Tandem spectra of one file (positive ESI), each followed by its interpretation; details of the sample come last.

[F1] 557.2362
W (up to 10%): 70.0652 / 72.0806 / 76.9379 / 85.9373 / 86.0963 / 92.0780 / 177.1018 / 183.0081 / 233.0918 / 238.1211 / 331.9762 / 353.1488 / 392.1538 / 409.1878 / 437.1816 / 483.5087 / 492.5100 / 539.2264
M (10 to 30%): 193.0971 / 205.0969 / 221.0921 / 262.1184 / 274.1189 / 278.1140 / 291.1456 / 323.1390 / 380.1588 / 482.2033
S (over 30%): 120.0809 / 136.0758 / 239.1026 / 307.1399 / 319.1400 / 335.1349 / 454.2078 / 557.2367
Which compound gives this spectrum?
C26H33N6O8+; most likely C26H32N6O8 as [M+H]+. No structure assigned. (p = 1.00). Eluted at 8.5 min.
Candidates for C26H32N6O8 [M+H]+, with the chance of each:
NC(Cc1ccccc1)C(=O)NCC(=O)NCC(=O)NCC(=O)NC(Cc1ccc(O)cc1)C(=O)NCC(=O)O (in silico): 0.07
NC(Cc1ccc(O)cc1)C(=O)NCC(=O)NCC(=O)NCC(=O)NC(Cc1ccccc1)C(=O)NCC(=O)O (in silico): 0.03
none of these: 0.90
Fragment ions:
70.0652 C4H8N+
72.0806 C4H10N+
86.0963 C5H12N+
120.0809 C8H10N+
136.0758 C8H10NO+
177.1018 C10H13N2O+
193.0971 C10H13N2O2+
205.0969 C11H13N2O2+
221.0921 C11H13N2O3+
233.0918 C12H13N2O3+
239.1026 C11H15N2O4+
262.1184 C13H16N3O3+
274.1189 C14H16N3O3+
278.1140 C13H16N3O4+
291.1456 C14H19N4O3+
307.1399 C14H19N4O4+
319.1400 C15H19N4O4+
323.1390 C19H19N2O3+
335.1349 C15H19N4O5+
353.1488 C20H21N2O4+
409.1878 C22H25N4O4+ loss of C4H8N2O4
437.1816 C23H25N4O5+ loss of C3H8N2O3
454.2078 C23H28N5O5+ loss of C3H5NO3
482.2033 C24H28N5O6+ loss of C2H5NO2
539.2264 C26H31N6O7+ loss of H2O
557.2367 C26H33N6O8+ precursor

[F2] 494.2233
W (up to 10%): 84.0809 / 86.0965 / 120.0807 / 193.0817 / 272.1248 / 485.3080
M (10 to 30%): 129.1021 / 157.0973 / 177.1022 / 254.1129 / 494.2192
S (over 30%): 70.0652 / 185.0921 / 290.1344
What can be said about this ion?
C22H32N5O8+; most likely C22H31N5O8 as [M+H]+. No structure assigned. (p = 0.98). Eluted at 8.5 min.
Fragment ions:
70.0652 C4H8N+
84.0809 C5H10N+
86.0965 C5H12N+
120.0807 C8H10N+
129.1021 C6H13N2O+
157.0973 C7H13N2O2+
177.1022 C10H13N2O+
185.0921 C8H13N2O3+
193.0817 C6H13N2O5+
254.1129 C11H16N3O4+
272.1248 C11H18N3O5+
290.1344 C11H20N3O6+
494.2192 C22H32N5O8+ precursor

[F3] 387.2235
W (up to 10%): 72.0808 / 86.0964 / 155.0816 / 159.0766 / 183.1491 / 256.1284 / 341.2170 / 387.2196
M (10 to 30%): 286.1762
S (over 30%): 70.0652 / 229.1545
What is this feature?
C17H31N4O6+; most likely C17H30N4O6 as [M+H]+. No structure assigned. (p = 0.99). Eluted at 8.5 min.
Candidates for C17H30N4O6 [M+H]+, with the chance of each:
CCC(C)C(NC(=O)C1CCCN1C(=O)CNC(=O)C(N)C(C)O)C(=O)O (in silico): 0.08
CC(C)CC(NC(=O)C1CCCN1C(=O)CNC(=O)C(N)C(C)O)C(=O)O (in silico): 0.05
none of these: 0.87
Fragment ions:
70.0652 C4H8N+
72.0808 C4H10N+
86.0964 C5H12N+
155.0816 C7H11N2O2+
159.0766 C6H11N2O3+
183.1491 C10H19N2O+
229.1545 C11H21N2O3+ loss of C6H10N2O3
256.1284 C11H18N3O4+ loss of C6H13NO2
286.1762 C13H24N3O4+ loss of C4H7NO2
341.2170 C16H29N4O4+ loss of CH2O2
387.2196 C17H31N4O6+ precursor

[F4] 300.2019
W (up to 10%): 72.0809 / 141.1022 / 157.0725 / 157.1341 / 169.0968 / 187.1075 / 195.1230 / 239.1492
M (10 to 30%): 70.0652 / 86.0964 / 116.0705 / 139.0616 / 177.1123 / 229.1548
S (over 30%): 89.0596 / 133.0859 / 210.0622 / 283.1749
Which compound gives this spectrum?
Ion formula C12H30NO7+; adduct and structure open. (p = 1.00). Eluted at 8.5 min.
Fragment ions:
89.0596 C4H9O2+
133.0859 C6H13O3+ loss of C6H17NO4
195.1230 C8H19O5+ loss of C4H11NO2
239.1492 C10H23O6+ loss of C2H7NO
283.1749 C12H27O7+ loss of NH3

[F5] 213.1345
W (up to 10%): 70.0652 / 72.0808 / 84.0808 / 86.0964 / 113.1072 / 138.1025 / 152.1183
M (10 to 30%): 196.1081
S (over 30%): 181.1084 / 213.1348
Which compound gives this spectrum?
C9H17N4O2+; most likely C9H16N4O2 as [M+H]+. No structure assigned. (p = 0.86). Eluted at 8.5 min.
Fragment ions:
70.0652 C4H8N+ loss of C5H9N3O2
72.0808 C4H10N+ loss of C5H7N3O2
84.0808 C5H10N+ loss of C4H7N3O2
86.0964 C5H12N+ loss of C4H5N3O2
113.1072 C6H13N2+ loss of C3H4N2O2
138.1025 C7H12N3+ loss of C2H5NO2
152.1183 C8H14N3+ loss of CH3NO2
181.1084 C8H13N4O+ loss of CH4O
196.1081 C9H14N3O2+ loss of NH3
213.1348 C9H17N4O2+ precursor

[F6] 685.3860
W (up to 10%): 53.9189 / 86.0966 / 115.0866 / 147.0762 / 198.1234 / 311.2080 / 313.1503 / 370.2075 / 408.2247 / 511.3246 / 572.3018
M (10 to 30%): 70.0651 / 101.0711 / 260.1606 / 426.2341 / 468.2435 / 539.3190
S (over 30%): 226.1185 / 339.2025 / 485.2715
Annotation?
C30H53N8O10+; most likely C30H52N8O10 as [M+H]+. No structure assigned. (p = 0.98). Eluted at 8.5 min.
Fragment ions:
70.0651 C4H8N+
86.0966 C5H12N+
101.0711 C4H9N2O+
115.0866 C5H11N2O+
147.0762 C5H11N2O3+
198.1234 C9H16N3O2+
226.1185 C10H16N3O3+
260.1606 C11H22N3O4+
311.2080 C15H27N4O3+
408.2247 C19H30N5O5+
485.2715 C21H37N6O7+
539.3190 C25H43N6O7+ loss of C5H10N2O3
572.3018 C24H42N7O9+ loss of C6H11NO

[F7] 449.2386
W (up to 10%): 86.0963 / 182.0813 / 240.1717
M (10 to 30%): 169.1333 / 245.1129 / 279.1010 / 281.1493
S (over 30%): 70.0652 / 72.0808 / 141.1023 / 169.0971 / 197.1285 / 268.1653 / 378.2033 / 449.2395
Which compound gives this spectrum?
C22H33N4O6+; most likely C22H32N4O6 as [M+H]+. No structure assigned. Class: Polypeptides. (p = 0.99). Eluted at 8.5 min.
Candidates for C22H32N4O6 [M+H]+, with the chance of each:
CC(N)C(=O)N1CCCC1C(=O)NC(C(=O)NC(Cc1ccc(O)cc1)C(=O)O)C(C)C (in silico): 0.21
none of these: 0.79
Fragment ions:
70.0652 C4H8N+
72.0808 C4H10N+
86.0963 C5H12N+
141.1023 C7H13N2O+
169.0971 C8H13N2O2+
169.1333 C9H17N2O+
182.0813 C9H12NO3+
197.1285 C10H17N2O2+
245.1129 C10H17N2O5+
268.1653 C13H22N3O3+ loss of C9H11NO3
281.1493 C14H21N2O4+ loss of C8H12N2O2
378.2033 C19H28N3O5+ loss of C3H5NO
449.2395 C22H33N4O6+ precursor

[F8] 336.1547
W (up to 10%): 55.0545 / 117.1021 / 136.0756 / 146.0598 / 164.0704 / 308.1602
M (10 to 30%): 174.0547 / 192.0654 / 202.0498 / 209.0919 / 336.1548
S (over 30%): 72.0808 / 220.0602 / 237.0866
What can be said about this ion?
C16H22N3O5+; most likely C16H21N3O5 as [M+H]+. No structure assigned. (p = 0.92). Eluted at 8.6 min.
Candidates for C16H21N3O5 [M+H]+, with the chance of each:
CC(C)C(N)C(=O)NC(CC(=O)c1ccccc1NC=O)C(=O)O (in silico): 0.20
none of these: 0.80
Fragment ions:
55.0545 C4H7+
72.0808 C4H10N+
117.1021 C5H13N2O+
136.0756 C8H10NO+
146.0598 C9H8NO+ loss of C7H14N2O4
164.0704 C9H10NO2+ loss of C7H12N2O3
174.0547 C10H8NO2+ loss of C6H14N2O3
192.0654 C10H10NO3+ loss of C6H12N2O2
202.0498 C11H8NO3+ loss of C5H14N2O2
209.0919 C10H13N2O3+ loss of C6H9NO2
220.0602 C11H10NO4+ loss of C5H12N2O
237.0866 C11H13N2O4+ loss of C5H9NO
308.1602 C15H22N3O4+ loss of CO
336.1548 C16H22N3O5+ precursor

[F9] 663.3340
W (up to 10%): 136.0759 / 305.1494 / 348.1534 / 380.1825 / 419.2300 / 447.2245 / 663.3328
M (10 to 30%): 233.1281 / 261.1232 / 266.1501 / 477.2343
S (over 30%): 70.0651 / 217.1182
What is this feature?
C31H47N6O10+; most likely C31H46N6O10 as [M+H]+. No structure assigned. (p = 1.00). Eluted at 8.6 min.
Candidates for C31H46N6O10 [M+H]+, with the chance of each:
CC(C)C(N)C(=O)NC(CO)C(=O)N1CCCC1C(=O)NC(Cc1ccc(O)cc1)C(=O)N1CCCC1C(=O)NC(C(=O)O)C(C)O (in silico): 0.16
none of these: 0.84
Fragment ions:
70.0651 C4H8N+
136.0759 C8H10NO+
217.1182 C9H17N2O4+
233.1281 C13H17N2O2+
261.1232 C14H17N2O3+
266.1501 C13H20N3O3+
305.1494 C16H21N2O4+
380.1825 C18H26N3O6+
447.2245 C22H31N4O6+
477.2343 C23H33N4O7+ loss of C8H14N2O3
663.3328 C31H47N6O10+ precursor

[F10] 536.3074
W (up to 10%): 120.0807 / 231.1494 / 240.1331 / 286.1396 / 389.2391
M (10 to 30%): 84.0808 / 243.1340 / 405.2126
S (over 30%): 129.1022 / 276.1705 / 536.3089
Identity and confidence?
C26H42N5O7+; most likely C26H41N5O7 as [M+H]+. No structure assigned. (p = 1.00). Eluted at 8.6 min.
Candidates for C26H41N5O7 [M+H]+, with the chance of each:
CC(C)CC(NC(=O)C(CCC(=O)O)NC(=O)C(CCCCN)NC(=O)C(N)Cc1ccccc1)C(=O)O (in silico): 0.07
CCC(C)C(NC(=O)C(CCC(=O)O)NC(=O)C(CCCCN)NC(=O)C(N)Cc1ccccc1)C(=O)O (in silico): 0.03
none of these: 0.90
Fragment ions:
84.0808 C5H10N+
120.0807 C8H10N+
129.1022 C6H13N2O+
231.1494 C14H19N2O+
243.1340 C11H19N2O4+
276.1705 C15H22N3O2+
286.1396 C12H20N3O5+
389.2391 C17H33N4O6+ loss of C9H9NO
405.2126 C20H29N4O5+ loss of C6H13NO2
536.3089 C26H42N5O7+ precursor

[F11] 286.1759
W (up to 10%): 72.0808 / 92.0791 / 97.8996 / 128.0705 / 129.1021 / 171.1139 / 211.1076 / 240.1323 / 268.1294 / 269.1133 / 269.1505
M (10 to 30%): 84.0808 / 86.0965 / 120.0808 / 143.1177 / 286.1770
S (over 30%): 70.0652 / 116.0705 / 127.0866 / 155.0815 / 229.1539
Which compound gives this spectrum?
C13H24N3O4+; most likely C13H23N3O4 as [M+H]+. No structure assigned. (p = 0.96). Eluted at 8.6 min.
Fragment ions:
70.0652 C4H8N+
72.0808 C4H10N+
84.0808 C5H10N+
86.0965 C5H12N+
116.0705 C5H10NO2+ loss of C8H14N2O2
120.0808 C8H10N+ loss of C5H14N2O4
127.0866 C6H11N2O+ loss of C7H13NO3
128.0705 C6H10NO2+ loss of C7H14N2O2
129.1021 C6H13N2O+ loss of C7H11NO3
143.1177 C7H15N2O+ loss of C6H9NO3
155.0815 C7H11N2O2+ loss of C6H13NO2
211.1076 C10H15N2O3+ loss of C3H9NO
229.1539 C11H21N2O3+ loss of C2H3NO
286.1770 C13H24N3O4+ precursor

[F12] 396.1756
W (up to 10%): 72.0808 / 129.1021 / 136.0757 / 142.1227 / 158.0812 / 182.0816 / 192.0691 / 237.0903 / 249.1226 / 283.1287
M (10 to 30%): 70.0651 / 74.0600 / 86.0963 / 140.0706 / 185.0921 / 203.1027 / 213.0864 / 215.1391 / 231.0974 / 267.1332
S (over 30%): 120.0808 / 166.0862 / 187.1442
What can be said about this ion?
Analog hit: Glu-Val-Phe | CC(C)C(N=C(O)C(N)CCC(=O)O)C(O)=NC(Cc1ccccc1)C(=O)O | [M+H]+ | delta +1.9793 | +O -CH2. Formula C18H25N3O7, [M+H]+. The formula is firmer than the structure. Eluted at 8.6 min.
Fragment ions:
70.0651 C4H8N+
72.0808 C4H10N+
74.0600 C3H8NO+
86.0963 C5H12N+
120.0808 C8H10N+
129.1021 C6H13N2O+
136.0757 C8H10NO+
140.0706 C7H10NO2+
158.0812 C7H12NO3+
166.0862 C9H12NO2+
185.0921 C8H13N2O3+
187.1442 C9H19N2O2+
203.1027 C8H15N2O4+ loss of C10H11NO3
213.0864 C9H13N2O4+ loss of C9H13NO3
231.0974 C9H15N2O5+ loss of C9H11NO2
267.1332 C13H19N2O4+ loss of C5H7NO3

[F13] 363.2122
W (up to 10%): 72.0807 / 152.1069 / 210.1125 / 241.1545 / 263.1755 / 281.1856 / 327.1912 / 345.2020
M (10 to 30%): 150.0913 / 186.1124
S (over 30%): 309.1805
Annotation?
C16H31N2O7+; most likely C16H30N2O7 as [M+H]+. No structure assigned. (p = 0.75). Eluted at 8.6 min.
Fragment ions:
72.0807 C4H10N+
150.0913 C9H12NO+
152.1069 C9H14NO+
186.1124 C9H16NO3+ loss of C7H15NO4
241.1545 C12H21N2O3+ loss of C4H10O4
263.1755 C15H23N2O2+ loss of CH8O5
281.1856 C15H25N2O3+ loss of CH6O4
309.1805 C16H25N2O4+ loss of 3 H2O
327.1912 C16H27N2O5+ loss of 2 H2O
345.2020 C16H29N2O6+ loss of H2O

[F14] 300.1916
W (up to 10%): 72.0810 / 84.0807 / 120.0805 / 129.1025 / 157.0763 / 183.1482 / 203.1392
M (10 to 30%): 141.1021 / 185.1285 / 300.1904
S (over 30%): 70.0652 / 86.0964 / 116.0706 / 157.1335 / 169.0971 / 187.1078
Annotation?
C14H26N3O4+; most likely C14H25N3O4 as [M+H]+. No structure assigned. (p = 0.97). Eluted at 8.6 min.
Candidates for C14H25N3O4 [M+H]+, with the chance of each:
Ala-Ile-Pro, CCC(C)C(NC(=O)C(C)N)C(=O)N1CCCC1C(=O)O: 0.21
Ala-Leu-Pro, CC(C)CC(NC(=O)C(C)N)C(=O)N1CCCC1C(=O)O: 0.07
none of these: 0.72
Fragment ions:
70.0652 C4H8N+
72.0810 C4H10N+
84.0807 C5H10N+
86.0964 C5H12N+
116.0706 C5H10NO2+ loss of C9H16N2O2
120.0805 C8H10N+ loss of C6H16N2O4
129.1025 C6H13N2O+ loss of C8H13NO3
141.1021 C7H13N2O+ loss of C7H13NO3
157.0763 C10H9N2+ loss of C4H17NO4
157.1335 C8H17N2O+ loss of C6H9NO3
169.0971 C8H13N2O2+ loss of C6H13NO2
183.1482 C10H19N2O+ loss of C4H7NO3
185.1285 C9H17N2O2+ loss of C5H9NO2
187.1078 C8H15N2O3+ loss of C6H11NO
203.1392 C9H19N2O3+ loss of C5H7NO
300.1904 C14H26N3O4+ precursor

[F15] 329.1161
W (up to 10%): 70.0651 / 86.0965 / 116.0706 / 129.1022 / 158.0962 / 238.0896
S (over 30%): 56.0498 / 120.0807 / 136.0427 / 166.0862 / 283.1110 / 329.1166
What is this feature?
C14H21N2O5S+; most likely C14H20N2O5S as [M+H]+. No structure assigned. (p = 1.00). Eluted at 8.6 min.
Candidates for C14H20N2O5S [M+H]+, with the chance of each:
CS(=O)(=O)CCC(N)C(=O)NC(Cc1ccccc1)C(=O)O (in silico): 0.19
none of these: 0.81
Fragment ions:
56.0498 C3H6N+
70.0651 C4H8N+
86.0965 C5H12N+
116.0706 C5H10NO2+
120.0807 C8H10N+
129.1022 C6H13N2O+
136.0427 C4H10NO2S+ loss of C10H11NO3
158.0962 C11H12N+ loss of C3H9NO5S
166.0862 C9H12NO2+ loss of C5H9NO3S
238.0896 C12H16NO2S+ loss of C2H5NO3
283.1110 C13H19N2O3S+ loss of CH2O2
329.1166 C14H21N2O5S+ precursor

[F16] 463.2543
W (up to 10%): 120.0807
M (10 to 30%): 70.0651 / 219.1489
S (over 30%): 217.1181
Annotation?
Ion formula C23H35N4O6+; adduct and structure open. (p = 0.99). Eluted at 8.7 min.
Fragment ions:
70.0651 C4H8N+
120.0807 C8H10N+
217.1181 C9H17N2O4+
219.1489 C13H19N2O+

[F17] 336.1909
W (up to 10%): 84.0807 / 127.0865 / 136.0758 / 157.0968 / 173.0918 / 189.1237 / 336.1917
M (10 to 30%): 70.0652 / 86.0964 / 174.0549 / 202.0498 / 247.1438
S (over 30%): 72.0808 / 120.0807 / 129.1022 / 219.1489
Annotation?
C17H26N3O4+; most likely C17H25N3O4 as [M+H]+. No structure assigned. (p = 0.96). Eluted at 8.7 min.
Candidates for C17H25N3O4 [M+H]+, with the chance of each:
Phe-Val-Ala, CC(NC(=O)C(NC(=O)C(N)Cc1ccccc1)C(C)C)C(=O)O: 0.45
Phe-Ala-Val, CC(NC(=O)C(N)Cc1ccccc1)C(=O)NC(C(=O)O)C(C)C: 0.08
none of these: 0.47
Fragment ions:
70.0652 C4H8N+
72.0808 C4H10N+
84.0807 C5H10N+
86.0964 C5H12N+
120.0807 C8H10N+
127.0865 C6H11N2O+
129.1022 C6H13N2O+
136.0758 C8H10NO+
157.0968 C7H13N2O2+ loss of C10H13NO2
173.0918 C7H13N2O3+ loss of C10H13NO
174.0549 C10H8NO2+ loss of C7H18N2O2
189.1237 C8H17N2O3+ loss of C9H9NO
219.1489 C13H19N2O+ loss of C4H7NO3
247.1438 C14H19N2O2+ loss of C3H7NO2
336.1917 C17H26N3O4+ precursor

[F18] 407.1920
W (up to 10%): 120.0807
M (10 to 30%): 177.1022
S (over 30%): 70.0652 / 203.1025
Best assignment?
C19H27N4O6+; most likely C19H26N4O6 as [M+H]+. No structure assigned. (p = 1.00). Eluted at 8.7 min.
Candidates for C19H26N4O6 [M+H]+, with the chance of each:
NCC(=O)NC(Cc1ccccc1)C(=O)N1CCCC1C(=O)NC(CO)C(=O)O (in silico): 0.22
none of these: 0.78
Fragment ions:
70.0652 C4H8N+
120.0807 C8H10N+
177.1022 C10H13N2O+
203.1025 C8H15N2O4+

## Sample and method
Organism: Homo sapiens
Run details: method: LC-MS/MS positive, data-dependent MS2 setting IE1; material: vaginal fluid
Data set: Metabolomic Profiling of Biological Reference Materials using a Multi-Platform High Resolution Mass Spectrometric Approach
Keywords: Metabolomics, Biofluid
